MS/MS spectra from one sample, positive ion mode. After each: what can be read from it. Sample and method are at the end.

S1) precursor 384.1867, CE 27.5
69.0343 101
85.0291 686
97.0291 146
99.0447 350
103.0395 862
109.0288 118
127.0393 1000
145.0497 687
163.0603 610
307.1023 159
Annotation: Ion C15H30NO10+, likely [M+NH4]+ of C15H26O10; structure open. Class: Saccharolipids.
Chance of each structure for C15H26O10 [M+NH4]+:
  CC(C)OC1OC(COC(=O)CC(C)(O)CC(=O)O)C(O)C(O)C1O: 0.22
  CC(C)OC1OC(CO)C(OC(=O)CC(C)(O)CC(=O)O)C(O)C1O: 0.13
  something else: 0.65
Peaks:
  m/z 307.1023 C12H19O9+ loss of C3H11NO
  m/z 163.0603 C6H11O5+
  m/z 145.0497 C6H9O4+
  m/z 127.0393 C6H7O3+
  m/z 109.0288 C6H5O2+
  m/z 103.0395 C4H7O3+
  m/z 99.0447 C5H7O2+
  m/z 97.0291 C5H5O2+
  m/z 85.0291 C4H5O2+
  m/z 69.0343 C4H5O+

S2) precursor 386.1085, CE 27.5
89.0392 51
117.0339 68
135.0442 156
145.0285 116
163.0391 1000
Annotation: Tentative composition C16H20NO10+.
Peaks:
  m/z 163.0391 C9H7O3+
  m/z 145.0285 C9H5O2+
  m/z 135.0442 C8H7O2+
  m/z 117.0339 C8H5O+
  m/z 89.0392 C7H5+

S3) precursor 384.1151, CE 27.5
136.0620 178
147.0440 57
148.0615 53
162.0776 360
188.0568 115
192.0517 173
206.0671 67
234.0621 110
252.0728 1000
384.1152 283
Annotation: Level 2: S-N6-succinyladenosine | C14H17N5O8 | [M+H]+ | O=C(O)CC(Nc1ncnc2c1ncn2C1OC(CO)C(O)C1O)C(=O)O. Class: Nucleosides, nucleotides, and analogues > Purine nucleosides.
Peaks:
  m/z 384.1152 precursor
  m/z 252.0728 C9H10N5O4+ (piece *n1cnc2c(NC(CC(=O)O)C(=O)O)ncnc21)
  m/z 162.0776 C7H8N5+
  m/z 136.0620 C5H6N5+ protonated adenine

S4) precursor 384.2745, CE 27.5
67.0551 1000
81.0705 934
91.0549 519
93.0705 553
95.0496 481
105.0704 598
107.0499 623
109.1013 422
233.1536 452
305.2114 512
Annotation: The ion is C21H38NO5+.
Peaks:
  m/z 305.2114 C19H29O3+ loss of C2H9NO2
  m/z 109.1013 C8H13+
  m/z 107.0499 C7H7O+
  m/z 105.0704 C8H9+
  m/z 95.0496 C6H7O+
  m/z 93.0705 C7H9+
  m/z 91.0549 C7H7+
  m/z 81.0705 C6H9+
  m/z 67.0551 C5H7+

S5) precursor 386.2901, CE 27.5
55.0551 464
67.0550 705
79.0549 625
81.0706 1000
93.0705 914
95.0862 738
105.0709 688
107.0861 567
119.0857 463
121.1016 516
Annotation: Ion C21H40NO5+, likely [M+NH4]+ of C21H36O5; structure open. Class: Fatty Acyls.
Chance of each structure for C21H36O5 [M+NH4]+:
  Carboprost, CCCCCC(C)(O)C=CC1C(O)CC(O)C1CC=CCCCC(=O)O: 0.48
  something else: 0.52
Peaks:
  m/z 121.1016 C9H13+
  m/z 119.0857 C9H11+
  m/z 107.0861 C8H11+
  m/z 105.0709 C8H9+
  m/z 95.0862 C7H11+
  m/z 93.0705 C7H9+
  m/z 81.0706 C6H9+
  m/z 79.0549 C6H7+
  m/z 67.0550 C5H7+
  m/z 55.0551 C4H7+

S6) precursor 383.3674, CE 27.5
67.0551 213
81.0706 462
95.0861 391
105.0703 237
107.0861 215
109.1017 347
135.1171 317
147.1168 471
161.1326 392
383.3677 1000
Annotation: The ion is C28H47+. Class: Steroids and steroid derivatives.
Chance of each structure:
  Campesterol, CC(C)C(C)CCC(C)C1CCC2C3CC=C4CC(O)CCC4(C)C3CCC12C as [M+H-H2O]+: 0.26
  6alpha-hydroxycampestanol, CC(C)C(C)CCC(C)C1CCC2C3CC(O)C4CC(O)CCC4(C)C3CCC12C as [M+H-2H2O]+: 0.04
  something else: 0.70
Peaks:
  m/z 383.3677 precursor
  m/z 161.1326 C12H17+
  m/z 147.1168 C11H15+
  m/z 135.1171 C10H15+
  m/z 109.1017 C8H13+
  m/z 107.0861 C8H11+
  m/z 105.0703 C8H9+
  m/z 95.0861 C7H11+
  m/z 81.0706 C6H9+
  m/z 67.0551 C5H7+

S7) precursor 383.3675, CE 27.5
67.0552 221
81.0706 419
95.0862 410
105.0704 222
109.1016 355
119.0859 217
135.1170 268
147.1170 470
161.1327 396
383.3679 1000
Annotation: The ion is C28H47+. Class: Steroids and steroid derivatives.
Chance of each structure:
  Campesterol, CC(C)C(C)CCC(C)C1CCC2C3CC=C4CC(O)CCC4(C)C3CCC12C as [M+H-H2O]+: 0.26
  6alpha-hydroxycampestanol, CC(C)C(C)CCC(C)C1CCC2C3CC(O)C4CC(O)CCC4(C)C3CCC12C as [M+H-2H2O]+: 0.04
  something else: 0.70
Peaks:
  m/z 383.3679 precursor
  m/z 161.1327 C12H17+
  m/z 147.1170 C11H15+
  m/z 135.1170 C10H15+
  m/z 119.0859 C9H11+
  m/z 109.1016 C8H13+
  m/z 105.0704 C8H9+
  m/z 95.0862 C7H11+
  m/z 81.0706 C6H9+
  m/z 67.0552 C5H7+

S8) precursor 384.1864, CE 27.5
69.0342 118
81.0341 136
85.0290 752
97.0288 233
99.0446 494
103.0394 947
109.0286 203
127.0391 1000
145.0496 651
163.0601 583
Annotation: Ion C15H30NO10+, likely [M+NH4]+ of C15H26O10; structure open. Class: Saccharolipids.
Chance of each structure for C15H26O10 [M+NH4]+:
  CC(C)OC1OC(COC(=O)CC(C)(O)CC(=O)O)C(O)C(O)C1O: 0.22
  CC(C)OC1OC(CO)C(OC(=O)CC(C)(O)CC(=O)O)C(O)C1O: 0.13
  something else: 0.65
Peaks:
  m/z 163.0601 C6H11O5+
  m/z 145.0496 C6H9O4+
  m/z 127.0391 C6H7O3+
  m/z 109.0286 C6H5O2+
  m/z 103.0394 C4H7O3+
  m/z 99.0446 C5H7O2+
  m/z 97.0288 C5H5O2+
  m/z 85.0290 C4H5O2+
  m/z 81.0341 C5H5O+
  m/z 69.0342 C4H5O+

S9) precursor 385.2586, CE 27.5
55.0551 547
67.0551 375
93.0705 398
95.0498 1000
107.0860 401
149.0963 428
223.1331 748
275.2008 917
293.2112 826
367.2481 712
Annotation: The ion is C21H37O6+.
Peaks:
  m/z 367.2481 C21H35O5+ loss of H2O
  m/z 293.2112 C18H29O3+ loss of C3H8O3
  m/z 275.2008 C18H27O2+ loss of C3H10O4
  m/z 223.1331 C13H19O3+ loss of C8H18O3
  m/z 149.0963 C10H13O+
  m/z 107.0860 C8H11+
  m/z 95.0498 C6H7O+
  m/z 93.0705 C7H9+
  m/z 67.0551 C5H7+
  m/z 55.0551 C4H7+

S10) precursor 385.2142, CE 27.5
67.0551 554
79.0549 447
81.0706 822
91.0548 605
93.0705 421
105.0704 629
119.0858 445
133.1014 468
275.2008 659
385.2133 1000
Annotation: C22H34O3, [M+K]+: 3Beta-Hydroxy-23,24-Bisnorchol-5-Enic Acid or an isomer (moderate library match). CC(C(=O)O)C1CCC2C3CC=C4CC(O)CCC4(C)C3CCC12C. Class: Steroids and steroid derivatives.
Peaks:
  m/z 385.2133 precursor
  m/z 133.1014 C10H13+
  m/z 119.0858 C9H11+
  m/z 105.0704 C8H9+
  m/z 93.0705 C7H9+
  m/z 91.0548 C7H7+
  m/z 81.0706 C6H9+
  m/z 79.0549 C6H7+
  m/z 67.0551 C5H7+

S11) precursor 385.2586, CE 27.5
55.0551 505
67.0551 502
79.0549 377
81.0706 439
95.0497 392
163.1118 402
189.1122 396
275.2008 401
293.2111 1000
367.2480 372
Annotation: The ion is C21H37O6+.
Peaks:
  m/z 367.2480 C21H35O5+ loss of H2O
  m/z 293.2111 C18H29O3+ loss of C3H8O3
  m/z 275.2008 C18H27O2+ loss of C3H10O4
  m/z 189.1122 C9H17O4+ loss of C12H20O2
  m/z 163.1118 C11H15O+
  m/z 95.0497 C6H7O+
  m/z 81.0706 C6H9+
  m/z 79.0549 C6H7+
  m/z 67.0551 C5H7+
  m/z 55.0551 C4H7+

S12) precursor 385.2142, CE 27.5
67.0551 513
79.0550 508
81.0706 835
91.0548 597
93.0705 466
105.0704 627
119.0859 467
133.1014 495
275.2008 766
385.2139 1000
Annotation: Tentative: 3Beta-Hydroxy-23,24-Bisnorchol-5-Enic Acid (C22H34O3, [M+K]+), CC(C(=O)O)C1CCC2C3CC=C4CC(O)CCC4(C)C3CCC12C, or a close isomer. Belongs to Lipids and lipid-like molecules / Steroids and steroid derivatives.
Peaks:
  m/z 385.2139 precursor
  m/z 133.1014 C10H13+
  m/z 119.0859 C9H11+
  m/z 105.0704 C8H9+
  m/z 93.0705 C7H9+
  m/z 91.0548 C7H7+
  m/z 81.0706 C6H9+
  m/z 79.0550 C6H7+
  m/z 67.0551 C5H7+

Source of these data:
Organism listed for the study: Begonia cucullata
Mass spectrometer: Q Exactive
Dataset: Reference metabolome of Begonia cucullata, several tissues, redundant spectra removed
